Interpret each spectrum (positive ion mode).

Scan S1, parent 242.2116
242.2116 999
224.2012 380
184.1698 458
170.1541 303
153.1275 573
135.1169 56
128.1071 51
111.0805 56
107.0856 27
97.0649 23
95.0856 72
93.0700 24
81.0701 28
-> Ion formula C14H28NO2+; adduct and structure open. RT 4.8 min.
Peak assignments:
- 81.0701: C6H9+
- 93.0700: C7H9+
- 95.0856: C7H11+
- 97.0649: C6H9O+
- 107.0856: C8H11+
- 111.0805: C7H11O+
- 128.1071: C7H14NO+
- 153.1275: C10H17O+
- 170.1541: C10H20NO+
- 184.1698: C11H22NO+
- 224.2012: C14H26NO+
- 242.2116: C14H28NO2+ (precursor)

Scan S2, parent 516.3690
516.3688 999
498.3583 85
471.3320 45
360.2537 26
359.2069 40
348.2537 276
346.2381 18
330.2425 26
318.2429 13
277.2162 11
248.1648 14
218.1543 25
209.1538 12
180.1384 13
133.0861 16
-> Ion formula probably C31H50NO5+. RT 5.8 min.
Peak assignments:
- 180.1384: C11H18NO+
- 209.1538: C13H21O2+
- 218.1543: C14H20NO+
- 248.1648: C15H22NO2+
- 277.2162: C18H29O2+
- 318.2429: C20H32NO2+
- 330.2425: C21H32NO2+
- 346.2381: C21H32NO3+
- 348.2537: C21H34NO3+
- 360.2537: C22H34NO3+
- 471.3320: C29H45NO4+•
- 498.3583: C31H48NO4+
- 516.3688: C31H50NO5+ (precursor)

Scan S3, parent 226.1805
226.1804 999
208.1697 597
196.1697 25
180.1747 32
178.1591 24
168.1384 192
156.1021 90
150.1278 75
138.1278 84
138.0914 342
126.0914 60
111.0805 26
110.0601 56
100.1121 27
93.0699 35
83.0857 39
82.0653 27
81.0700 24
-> Ion formula C13H24NO2+; adduct and structure open. RT 3.9 min.
Peak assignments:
- 81.0700: C6H9+
- 82.0653: C5H8N+
- 83.0857: C6H11+
- 93.0699: C7H9+
- 100.1121: C6H14N+
- 110.0601: C6H8NO+
- 111.0805: C7H11O+
- 126.0914: C7H12NO+
- 138.0914: C8H12NO+
- 138.1278: C9H16N+
- 150.1278: C10H16N+
- 156.1021: C8H14NO2+
- 168.1384: C10H18NO+
- 178.1591: C12H20N+
- 180.1747: C12H22N+
- 196.1697: C12H22NO+
- 208.1697: C13H22NO+
- 226.1804: C13H24NO2+ (precursor)

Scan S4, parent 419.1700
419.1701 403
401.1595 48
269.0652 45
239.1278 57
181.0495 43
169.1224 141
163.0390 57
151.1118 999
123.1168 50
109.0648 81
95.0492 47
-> Ion formula C22H27O8+; adduct and structure open. RT 3.3 min.
Peak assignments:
- 95.0492: C6H7O+
- 109.0648: C7H9O+
- 123.1168: C9H15+
- 151.1118: C10H15O+
- 163.0390: C9H7O3+
- 169.1224: C10H17O2+
- 181.0495: C9H9O4+
- 239.1278: C13H19O4+
- 269.0652: C12H13O7+
- 401.1595: C22H25O7+
- 419.1701: C22H27O8+ (precursor)

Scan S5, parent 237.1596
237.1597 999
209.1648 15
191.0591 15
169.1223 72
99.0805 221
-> Ion formula C13H21N2O2+; adduct and structure open. RT 3.2 min.
Peak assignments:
- 99.0805: C6H11O+
- 169.1223: C10H17O2+
- 209.1648: C12H21N2O+
- 237.1597: C13H21N2O2+ (precursor)

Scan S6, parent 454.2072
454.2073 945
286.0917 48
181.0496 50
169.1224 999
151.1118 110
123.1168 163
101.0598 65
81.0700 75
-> C22H32NO9+; most likely C22H28O9 as [M+NH4]+. No structure assigned. RT 2.9 min.
Peak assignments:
- 81.0700: C6H9+
- 101.0598: C5H9O2+
- 123.1168: C9H15+
- 151.1118: C10H15O+
- 169.1224: C10H17O2+
- 181.0496: C9H9O4+
- 286.0917: C12H16NO7+
- 454.2073: C22H32NO9+ (precursor)

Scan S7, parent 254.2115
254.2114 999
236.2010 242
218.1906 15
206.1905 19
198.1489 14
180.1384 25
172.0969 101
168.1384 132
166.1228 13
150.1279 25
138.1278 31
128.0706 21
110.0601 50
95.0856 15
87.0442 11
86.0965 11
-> Ion formula C15H28NO2+; adduct and structure open. RT 4.8 min.
Peak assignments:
- 86.0965: C5H12N+
- 87.0442: C4H7O2+
- 95.0856: C7H11+
- 110.0601: C6H8NO+
- 128.0706: C6H10NO2+
- 138.1278: C9H16N+
- 150.1279: C10H16N+
- 166.1228: C10H16NO+
- 168.1384: C10H18NO+
- 180.1384: C11H18NO+
- 198.1489: C11H20NO2+
- 206.1905: C14H24N+
- 218.1906: C15H24N+
- 236.2010: C15H26NO+
- 254.2114: C15H28NO2+ (precursor)

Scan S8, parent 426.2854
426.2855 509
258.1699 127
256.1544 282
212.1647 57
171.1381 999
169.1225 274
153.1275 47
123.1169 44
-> Ion formula probably C23H40NO6+. RT 5.1 min.
Peak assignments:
- 123.1169: C9H15+
- 153.1275: C10H17O+
- 169.1225: C10H17O2+
- 171.1381: C10H19O2+
- 212.1647: C12H22NO2+
- 256.1544: C13H22NO4+
- 258.1699: C13H24NO4+
- 426.2855: C23H40NO6+ (precursor)

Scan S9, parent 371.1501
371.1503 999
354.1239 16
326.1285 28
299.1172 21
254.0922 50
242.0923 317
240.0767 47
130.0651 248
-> C22H19N4O2+; most likely C22H18N4O2 as [M+H]+. No structure assigned. Likely class: Indoles and derivatives. RT 3.3 min.
Chance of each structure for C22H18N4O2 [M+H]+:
- OC1=NC(Cc2c[nH]c3ccccc23)C(O)=NC1=Cc1c[nH]c2ccccc12 (in silico): 13%
- Scequinadoline J, CC=C1NC(=O)C(Cc2c[nH]c3ccccc23)n2c1nc1ccccc1c2=O: 3%
- O=C1NC(Cc2cc3ccccc3[nH]2)C(=O)NC1=Cc1c[nH]c2ccccc12 (in silico): 3%
- not listed: 81%
Peak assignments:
- 130.0651: C9H8N+
- 240.0767: C13H10N3O2+
- 242.0923: C13H12N3O2+
- 254.0922: C14H12N3O2+
- 299.1172: C20H15N2O+
- 326.1285: C21H16N3O+
- 354.1239: C22H16N3O2+
- 371.1503: C22H19N4O2+ (precursor)

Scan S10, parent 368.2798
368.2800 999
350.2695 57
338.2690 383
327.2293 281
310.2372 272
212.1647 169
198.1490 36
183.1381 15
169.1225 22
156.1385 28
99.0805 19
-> Ion formula C21H38NO4+; adduct and structure open. RT 5.6 min.
Peak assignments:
- 99.0805: C6H11O+
- 156.1385: C9H18NO+
- 169.1225: C10H17O2+
- 183.1381: C11H19O2+
- 198.1490: C11H20NO2+
- 212.1647: C12H22NO2+
- 310.2372: C18H32NO3+
- 338.2690: C20H36NO3+
- 350.2695: C21H36NO3+
- 368.2800: C21H38NO4+ (precursor)

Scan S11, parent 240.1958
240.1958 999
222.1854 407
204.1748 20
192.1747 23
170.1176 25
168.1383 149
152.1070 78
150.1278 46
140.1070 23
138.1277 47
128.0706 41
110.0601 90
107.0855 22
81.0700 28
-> Ion formula C14H26NO2+; adduct and structure open. RT 4.4 min.
Peak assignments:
- 81.0700: C6H9+
- 107.0855: C8H11+
- 110.0601: C6H8NO+
- 128.0706: C6H10NO2+
- 138.1277: C9H16N+
- 140.1070: C8H14NO+
- 150.1278: C10H16N+
- 152.1070: C9H14NO+
- 168.1383: C10H18NO+
- 170.1176: C9H16NO2+
- 192.1747: C13H22N+
- 204.1748: C14H22N+
- 222.1854: C14H24NO+
- 240.1958: C14H26NO2+ (precursor)

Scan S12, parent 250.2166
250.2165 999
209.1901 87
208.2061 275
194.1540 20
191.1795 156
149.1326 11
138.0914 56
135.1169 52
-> Ion formula C16H28NO+; adduct and structure open. RT 4.7 min.
Peak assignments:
- 135.1169: C10H15+
- 138.0914: C8H12NO+
- 149.1326: C11H17+
- 191.1795: C14H23+
- 194.1540: C12H20NO+
- 208.2061: C14H26N+
- 209.1901: C14H25O+
- 250.2165: C16H28NO+ (precursor)

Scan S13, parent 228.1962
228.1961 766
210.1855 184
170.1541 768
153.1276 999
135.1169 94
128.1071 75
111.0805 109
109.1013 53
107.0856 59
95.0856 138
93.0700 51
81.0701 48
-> C13H26NO2+; most likely C13H25NO2 as [M+H]+. No structure assigned. RT 4.2 min.
Peak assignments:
- 81.0701: C6H9+
- 93.0700: C7H9+
- 95.0856: C7H11+
- 107.0856: C8H11+
- 109.1013: C8H13+
- 111.0805: C7H11O+
- 128.1071: C7H14NO+
- 135.1169: C10H15+
- 153.1276: C10H17O+
- 170.1541: C10H20NO+
- 210.1855: C13H24NO+
- 228.1961: C13H26NO2+ (precursor)

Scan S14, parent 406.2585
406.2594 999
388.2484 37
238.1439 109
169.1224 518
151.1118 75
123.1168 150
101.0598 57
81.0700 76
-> Ion formula C23H36NO5+; adduct and structure open. RT 5.4 min.
Peak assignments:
- 81.0700: C6H9+
- 101.0598: C5H9O2+
- 123.1168: C9H15+
- 151.1118: C10H15O+
- 169.1224: C10H17O2+
- 238.1439: C13H20NO3+
- 388.2484: C23H34NO4+
- 406.2594: C23H36NO5+ (precursor)

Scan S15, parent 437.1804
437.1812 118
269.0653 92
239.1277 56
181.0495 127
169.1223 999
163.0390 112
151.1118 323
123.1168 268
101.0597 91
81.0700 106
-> Ion formula probably C22H29O9+. RT 3.3 min.
Peak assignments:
- 81.0700: C6H9+
- 101.0597: C5H9O2+
- 123.1168: C9H15+
- 151.1118: C10H15O+
- 163.0390: C9H7O3+
- 169.1223: C10H17O2+
- 181.0495: C9H9O4+
- 239.1277: C13H19O4+
- 269.0653: C12H13O7+
- 437.1812: C22H29O9+ (precursor)

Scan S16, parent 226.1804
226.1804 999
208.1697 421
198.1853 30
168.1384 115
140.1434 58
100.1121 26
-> Ion formula C13H24NO2+; adduct and structure open. RT 4.3 min.
Chance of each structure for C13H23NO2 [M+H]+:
- O=C1CCCCCCCCCCCNC1=O (in silico): 7%
- 5-nonanoylpyrrolidin-2-one, CCCCCCCCC(=O)C1CCC(=O)N1: 5%
- azacyclotetradecane-2,7-dione, O=C1CCCCCCCNC(=O)CCCC1: 4%
- not listed: 84%
Peak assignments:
- 100.1121: C6H14N+
- 140.1434: C9H18N+
- 168.1384: C10H18NO+
- 198.1853: C12H24NO+
- 208.1697: C13H22NO+
- 226.1804: C13H24NO2+ (precursor)

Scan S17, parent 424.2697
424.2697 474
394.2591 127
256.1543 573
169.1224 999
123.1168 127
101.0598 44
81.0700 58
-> C23H38NO6+; most likely C23H37NO6 as [M+H]+. No structure assigned. RT 5.1 min.
Peak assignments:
- 81.0700: C6H9+
- 101.0598: C5H9O2+
- 123.1168: C9H15+
- 169.1224: C10H17O2+
- 256.1543: C13H22NO4+
- 394.2591: C22H36NO5+
- 424.2697: C23H38NO6+ (precursor)

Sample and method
Organism or sample type: Methylobacter tundripaludum
Mass spectrometer: Q-Exactive
Preparation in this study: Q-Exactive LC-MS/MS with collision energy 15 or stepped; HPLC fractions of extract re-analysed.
Sample: method: collision energy 15
Dataset: Methylobacter Natural Product Discovery
